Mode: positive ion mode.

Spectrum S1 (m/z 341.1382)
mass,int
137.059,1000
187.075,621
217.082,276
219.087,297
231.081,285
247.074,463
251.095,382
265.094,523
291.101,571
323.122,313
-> Ion formula C20H21O5+; adduct and structure open. Confidence 0.99. RT = 4.6 min

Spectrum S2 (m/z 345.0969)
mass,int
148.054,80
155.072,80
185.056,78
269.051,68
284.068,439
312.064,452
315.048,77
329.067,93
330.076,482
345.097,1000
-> C18H17O7+; most likely C18H16O7 as [M+H]+. No structure assigned. Likely class: Flavonoids. Confidence 0.95. RT = 4.6 min.
Possible structures for C18H16O7 [M+H]+ (probability): Cirsilineol, COc1cc(-c2cc(=O)c3c(O)c(OC)c(OC)cc3o2)ccc1O, p=0.50 | Eupatorin, COc1ccc(-c2cc(=O)c3c(O)c(OC)c(OC)cc3o2)cc1O, p=0.31 | none of these, p=0.19

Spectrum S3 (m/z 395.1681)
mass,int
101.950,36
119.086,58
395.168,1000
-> C18H28NaO8+; most likely C18H28O8 as [M+Na]+. No structure assigned. This ion alone may not settle the call. Confidence 0.93. RT = 4.7 min

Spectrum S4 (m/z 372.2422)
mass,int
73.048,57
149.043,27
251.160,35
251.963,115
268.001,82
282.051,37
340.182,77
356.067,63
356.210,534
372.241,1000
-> Ion formula C25H30N3+; adduct and structure open. Confidence 0.94. RT = 5.0 min

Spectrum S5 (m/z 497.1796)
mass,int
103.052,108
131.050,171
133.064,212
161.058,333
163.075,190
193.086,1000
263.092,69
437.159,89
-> C25H30NaO9+; most likely C25H30O9 as [M+Na]+. No structure assigned. Confidence 0.99. RT = 5.0 min.
Possible structures for C25H30O9 [M+Na]+ (probability): COc1cc(C(OC)C(COC(C)=O)Oc2ccc(C=CCOC(C)=O)cc2OC)ccc1O (in silico), p=0.06 | COCC=Cc1ccc(OC(COC(C)=O)C(OC(C)=O)c2ccc(O)c(OC)c2)c(OC)c1 (in silico), p=0.03 | COc1ccc(C(OC(C)=O)C(COC(C)=O)Oc2ccc(C(C)OC(C)=O)cc2)cc1OC, p=0.03 | none of these, p=0.88

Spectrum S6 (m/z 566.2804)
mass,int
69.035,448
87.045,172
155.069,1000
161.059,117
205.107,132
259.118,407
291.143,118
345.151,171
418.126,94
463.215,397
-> C25H44NO13+; most likely C25H40O13 as [M+NH4]+. No structure assigned. Confidence 0.91. RT = 5.1 min.
Possible structures for C25H40O13 [M+NH4]+ (probability): COC(=O)CC(C)OC(=O)CC(C)OC(=O)CC(C)OC(=O)CC(C)OC(=O)CC(C)OC(=O)CC(C)O (in silico), p=0.19 | none of these, p=0.81

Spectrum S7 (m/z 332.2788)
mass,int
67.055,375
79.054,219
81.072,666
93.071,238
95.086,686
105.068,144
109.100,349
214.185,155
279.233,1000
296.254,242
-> C18H38NO4+; most likely C18H34O4 as [M+NH4]+. No structure assigned. Likely class: Fatty Acyls. Confidence 0.91. RT = 5.2 min

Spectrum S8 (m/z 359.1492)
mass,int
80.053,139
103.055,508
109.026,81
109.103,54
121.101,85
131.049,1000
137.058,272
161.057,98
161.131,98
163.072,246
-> Ion formula C20H23O6+; adduct and structure open. Confidence 1.00. RT = 5.3 min

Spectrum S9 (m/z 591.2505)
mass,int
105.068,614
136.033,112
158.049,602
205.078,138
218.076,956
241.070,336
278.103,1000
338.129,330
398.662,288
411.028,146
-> Best formula C33H35FN2O7 as [M+H]+; not identified further. RT = 5.4 min

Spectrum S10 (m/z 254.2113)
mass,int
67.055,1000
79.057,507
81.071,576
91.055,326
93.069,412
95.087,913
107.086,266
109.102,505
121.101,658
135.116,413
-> Ion formula C15H28NO2+; adduct and structure open. Confidence 0.99. RT = 5.7 min

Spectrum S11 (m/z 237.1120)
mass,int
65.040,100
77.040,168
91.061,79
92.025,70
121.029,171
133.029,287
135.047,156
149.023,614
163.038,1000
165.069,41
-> C13H17O4+; most likely C13H16O4 as [M+H]+. No structure assigned. Likely class: Benzene and substituted derivatives. Confidence 0.99. RT = 5.7 min.
Possible structures for C13H16O4 [M+H]+ (probability): Butyl methyl phthalate, CCCCOC(=O)c1ccccc1C(=O)OC, p=0.34 | none of these, p=0.66

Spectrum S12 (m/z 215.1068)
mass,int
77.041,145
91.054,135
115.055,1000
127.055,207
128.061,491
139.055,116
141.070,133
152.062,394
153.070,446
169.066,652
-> C14H15O2+; most likely C14H14O2 as [M+H]+. No structure assigned. Confidence 0.72. RT = 5.8 min

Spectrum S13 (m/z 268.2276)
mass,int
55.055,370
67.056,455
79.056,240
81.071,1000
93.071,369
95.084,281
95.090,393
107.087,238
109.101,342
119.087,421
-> Ion formula C16H30NO2+; adduct and structure open. Confidence 0.98. RT = 6.1 min

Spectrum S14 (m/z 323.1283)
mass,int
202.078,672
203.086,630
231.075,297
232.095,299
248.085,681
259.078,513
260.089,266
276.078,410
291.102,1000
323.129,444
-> C20H19O4+; most likely C20H18O4 as [M+H]+. No structure assigned. Confidence 0.98. RT = 6.2 min.
Possible structures for C20H18O4 [M+H]+ (probability): 4''-Deoxyterphenyllin, COc1cc(-c2ccccc2)c(OC)c(O)c1-c1ccc(O)cc1, p=0.20 | none of these, p=0.80

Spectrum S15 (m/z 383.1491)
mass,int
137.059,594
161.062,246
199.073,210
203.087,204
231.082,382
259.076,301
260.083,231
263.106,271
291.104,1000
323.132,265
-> Ion formula C22H23O6+; adduct and structure open. Confidence 1.00. RT = 6.2 min

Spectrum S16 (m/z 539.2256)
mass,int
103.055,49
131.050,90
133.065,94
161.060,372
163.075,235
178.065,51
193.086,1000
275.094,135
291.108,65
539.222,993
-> C28H36NaO9+; most likely C28H36O9 as [M+Na]+. No structure assigned. Likely class: Phenols. This ion alone may not settle the call. Confidence 0.92. RT = 6.2 min

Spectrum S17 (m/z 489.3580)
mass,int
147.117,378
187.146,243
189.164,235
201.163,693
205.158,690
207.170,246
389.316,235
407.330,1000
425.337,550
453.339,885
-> Level 3: C30H48O5 | [M+H]+ | euscaphic acid or isomer | CC1CCC2(C(=O)O)CCC3(C)C(=CCC4C5(C)CC(O)C(O)C(C)(C)C5CCC43C)C2C1(C)O Alternative with the same formula: arjunic acid (CC1(C)CCC2(C(=O)O)CCC3(C)C(=CCC4C5(C)CC(O)C(O)C(C)(C)C5CCC43C)C2C1O). (Prenol lipids). RT = 6.3 min

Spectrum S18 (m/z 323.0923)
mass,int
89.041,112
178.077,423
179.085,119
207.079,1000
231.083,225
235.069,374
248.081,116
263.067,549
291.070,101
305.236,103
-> Ion formula C19H15O5+; adduct and structure open. Likely class: Dihydrofurans. Confidence 1.00. RT = 6.3 min

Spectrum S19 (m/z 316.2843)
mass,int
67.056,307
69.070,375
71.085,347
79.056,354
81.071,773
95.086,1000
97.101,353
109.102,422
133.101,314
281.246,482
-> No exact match. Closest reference: MG 18:2 ([M+NH4]+ 372.3108), shifted by -56.0262 (-C3H4O). So [M+NH4]+ of C18H34O3. Treat the relationship as a lead only. RT = 6.5 min

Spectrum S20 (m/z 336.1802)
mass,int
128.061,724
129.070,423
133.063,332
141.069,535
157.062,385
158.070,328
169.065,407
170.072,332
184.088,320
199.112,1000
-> C18H26NO5+; most likely C18H22O5 as [M+NH4]+. No structure assigned. Confidence 0.98. RT = 6.5 min

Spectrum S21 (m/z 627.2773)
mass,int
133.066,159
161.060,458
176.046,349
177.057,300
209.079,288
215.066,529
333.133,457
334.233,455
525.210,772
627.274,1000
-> C32H44NaO11+; most likely C32H44O11 as [M+Na]+. No structure assigned. This ion alone may not settle the call. Confidence 0.91. RT = 6.6 min

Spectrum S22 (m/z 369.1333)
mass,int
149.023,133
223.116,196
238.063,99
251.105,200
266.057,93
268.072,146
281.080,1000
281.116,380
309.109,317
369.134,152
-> C21H21O6+; most likely C21H20O6 as [M+H]+. No structure assigned. Likely class: 2-arylbenzofuran flavonoids. Confidence 0.97. RT = 6.6 min.
Possible structures for C21H20O6 [M+H]+ (probability): Egonol Acetate, COc1cc(CCCOC(C)=O)cc2cc(-c3ccc4c(c3)OCO4)oc12, p=0.44 | none of these, p=0.56

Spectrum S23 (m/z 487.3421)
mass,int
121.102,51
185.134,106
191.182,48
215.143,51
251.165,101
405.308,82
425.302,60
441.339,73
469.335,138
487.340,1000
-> Ion formula C30H47O5+; adduct and structure open. Likely class: Prenol lipids. Confidence 0.97. RT = 6.6 min

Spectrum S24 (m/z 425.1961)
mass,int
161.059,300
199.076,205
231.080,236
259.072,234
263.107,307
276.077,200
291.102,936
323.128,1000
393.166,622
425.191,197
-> Ion formula C25H29O6+; adduct and structure open. Confidence 0.97. RT = 6.7 min

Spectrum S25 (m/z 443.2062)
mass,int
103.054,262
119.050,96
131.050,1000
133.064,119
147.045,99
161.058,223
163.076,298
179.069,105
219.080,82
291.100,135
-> Ion formula C25H31O7+; adduct and structure open. Confidence 0.96. RT = 6.7 min

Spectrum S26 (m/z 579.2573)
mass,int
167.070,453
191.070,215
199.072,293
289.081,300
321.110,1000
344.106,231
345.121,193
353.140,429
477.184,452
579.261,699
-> C31H40NaO9+; most likely C31H40O9 as [M+Na]+. No structure assigned. Likely class: 2-arylbenzofuran flavonoids. This ion alone may not settle the call. Confidence 0.92. RT = 6.9 min

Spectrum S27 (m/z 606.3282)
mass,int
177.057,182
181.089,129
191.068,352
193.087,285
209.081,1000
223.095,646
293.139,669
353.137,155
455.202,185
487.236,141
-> C32H48NO10+; most likely C32H44O10 as [M+NH4]+. No structure assigned. Confidence 0.93. RT = 7.0 min.
Possible structures for C32H44O10 [M+NH4]+ (probability): COc1cc(C(OC)C(COC(=O)CC(C)C)Oc2c(OC)cc(C=CCOC(=O)CC(C)C)cc2OC)ccc1O (in silico), p=0.15 | COc1cc(C=CCOC(=O)CC(C)C)ccc1OC(COC(=O)CC(C)C)C(OC)c1cc(OC)c(O)c(OC)c1 (in silico), p=0.04 | none of these, p=0.81

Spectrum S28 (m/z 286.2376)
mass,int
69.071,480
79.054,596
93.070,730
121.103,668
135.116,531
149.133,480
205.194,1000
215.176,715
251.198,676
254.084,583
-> Ion formula C16H32NO3+; adduct and structure open. Confidence 0.93. RT = 7.0 min

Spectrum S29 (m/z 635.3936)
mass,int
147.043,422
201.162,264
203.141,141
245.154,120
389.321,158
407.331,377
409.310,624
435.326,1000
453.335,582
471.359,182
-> C39H55O7+; most likely C39H54O7 as [M+H]+. No structure assigned. Likely class: Prenol lipids. Confidence 0.90. RT = 7.0 min

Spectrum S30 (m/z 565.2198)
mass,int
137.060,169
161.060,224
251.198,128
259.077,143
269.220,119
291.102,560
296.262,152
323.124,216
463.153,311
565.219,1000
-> C30H38KO8+; most likely C30H38O8 as [M+K]+. No structure assigned. Likely class: 2-arylbenzofuran flavonoids. This ion alone may not settle the call. Confidence 0.91. RT = 7.0 min

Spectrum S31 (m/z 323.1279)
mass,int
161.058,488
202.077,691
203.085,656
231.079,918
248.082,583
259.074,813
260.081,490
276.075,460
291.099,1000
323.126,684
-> Ion formula C20H19O4+; adduct and structure open. Confidence 1.00. May be an in-source fragment of S30. RT = 7.0 min

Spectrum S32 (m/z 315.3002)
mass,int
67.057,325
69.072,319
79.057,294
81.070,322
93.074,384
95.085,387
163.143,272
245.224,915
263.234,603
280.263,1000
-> Ion formula C18H39N2O2+; adduct and structure open. This ion alone may not settle the call. Confidence 0.95. RT = 7.3 min

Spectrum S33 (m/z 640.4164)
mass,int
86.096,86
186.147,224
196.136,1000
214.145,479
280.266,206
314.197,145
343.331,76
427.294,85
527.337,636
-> Enniatin B, C33H57N3O9, [M+H]+, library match (level 2). SMILES CC(C)C1OC(=O)C(C(C)C)N(C)C(=O)C(C(C)C)OC(=O)C(C(C)C)N(C)C(=O)C(C(C)C)OC(=O)C(C(C)C)N(C)C1=O. (Organic acids and derivatives > Peptidomimetics). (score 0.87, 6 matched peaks). RT = 7.3 min

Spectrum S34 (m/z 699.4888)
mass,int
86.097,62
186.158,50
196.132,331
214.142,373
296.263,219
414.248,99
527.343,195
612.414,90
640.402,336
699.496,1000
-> Ion formula C36H67N4O9+; adduct and structure open. Likely class: Peptidomimetics. Confidence 0.96. RT = 7.3 min

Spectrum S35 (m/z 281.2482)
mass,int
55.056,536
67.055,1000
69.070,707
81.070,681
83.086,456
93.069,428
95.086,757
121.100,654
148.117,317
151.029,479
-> Ion formula C18H33O2+; adduct and structure open. Confidence 0.99. RT = 7.4 min

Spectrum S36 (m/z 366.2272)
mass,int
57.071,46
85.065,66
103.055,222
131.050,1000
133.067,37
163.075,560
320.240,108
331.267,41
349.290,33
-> C20H32NO5+; most likely C20H28O5 as [M+NH4]+. No structure assigned. Confidence 0.92. RT = 7.4 min.
Possible structures for C20H28O5 [M+NH4]+ (probability): COc1cc(C=CCOC(=O)CC(C)C)ccc1OC(=O)CC(C)C, p=0.14 | CCC(C)C(=O)OCC=Cc1ccc(OC(=O)C(C)CC)c(OC)c1, p=0.08 | none of these, p=0.78

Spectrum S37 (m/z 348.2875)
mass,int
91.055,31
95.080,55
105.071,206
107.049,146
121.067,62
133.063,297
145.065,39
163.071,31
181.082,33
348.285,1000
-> Ion formula C20H39NNaO2+; adduct and structure open. This ion alone may not settle the call. Confidence 0.95. RT = 7.4 min

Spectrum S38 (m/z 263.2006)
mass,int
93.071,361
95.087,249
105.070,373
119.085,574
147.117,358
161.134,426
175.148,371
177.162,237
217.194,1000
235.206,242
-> Ion formula C17H27O2+; adduct and structure open. Confidence 1.00. RT = 7.4 min

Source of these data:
Source given for the study: unidentified soil organisms
MS platform: TripleTOF 5600
Study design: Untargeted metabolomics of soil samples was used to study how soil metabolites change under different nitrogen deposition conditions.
Material: soil
Method: positive mode, TripleTOF 5600
Project: Nitrogen deposition soil samples
